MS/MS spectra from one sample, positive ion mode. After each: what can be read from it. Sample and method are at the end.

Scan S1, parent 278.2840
278.284[100] (C19H36N+ (precursor))
236.939[1]
213.922[5]
183.911[1]
154.159[2] (C10H20N+)
123.116[1]
120.980[1]
112.112[3] (C7H14N+)
110.002[1]
109.101[5] (C8H13+)
97.101[1] (C7H13+)
95.086[17] (C7H11+)
93.070[1] (C7H9+)
83.086[4] (C6H11+)
81.070[16] (C6H9+)
79.055[1] (C6H7+)
69.070[7] (C5H9+)
68.893[1]
67.055[18] (C5H7+)
56.050[1] (C3H6N+)
55.935[3]
55.055[7] (C4H7+)
Result: C19H36N+; most likely C19H35N as [M+H]+. No structure assigned. Confidence 0.96. Elutes at 5.8 min.
Candidates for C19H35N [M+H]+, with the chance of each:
  0.30 277D 2,5-Pyrrolidine trans, C=CCCCCCCCC1CCC(CCCCC=C)N1
  0.09 C=CCCCCCCCC1CCC2CCCCC(C)N12
  0.06 Perhexiline, C1CCC(C(CC2CCCCN2)C2CCCCC2)CC1
  0.55 other

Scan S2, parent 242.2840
242.284[100] (C16H36N+ (precursor))
130.159[7] (C8H20N+)
71.086[25] (C5H11+)
57.071[25] (C4H9+)
Result: The ion is C16H36N+. Likely class: Organonitrogen compounds. Confidence 1.00. Elutes at 5.5 min.

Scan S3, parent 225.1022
225.102[100] (C14H13N2O+ (precursor))
223.086[42]
222.078[1]
212.094[41] (C13H12N2O+•)
210.078[1]
201.993[13]
199.995[1]
198.075[3]
197.071[43] (C12H9N2O+)
196.988[4]
195.091[20] (C13H11N2+)
183.982[1]
178.977[20]
176.981[3]
169.076[27] (C11H9N2+)
168.081[4] (C12H10N+)
160.987[2]
142.977[1]
119.961[3]
101.950[6]
90.977[1]
56.965[3]
Result: The ion is C14H13N2O+. Confidence 0.96. Elutes at 5.4 min.

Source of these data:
Instrument: Q Exactive Plus
Material: backyard soil
Method: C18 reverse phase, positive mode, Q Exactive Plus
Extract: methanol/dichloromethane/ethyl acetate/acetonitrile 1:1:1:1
Setting: city: Oklahoma City
State: OK
Data set: Universtiy of Oklahoma USA soils 2019
Repository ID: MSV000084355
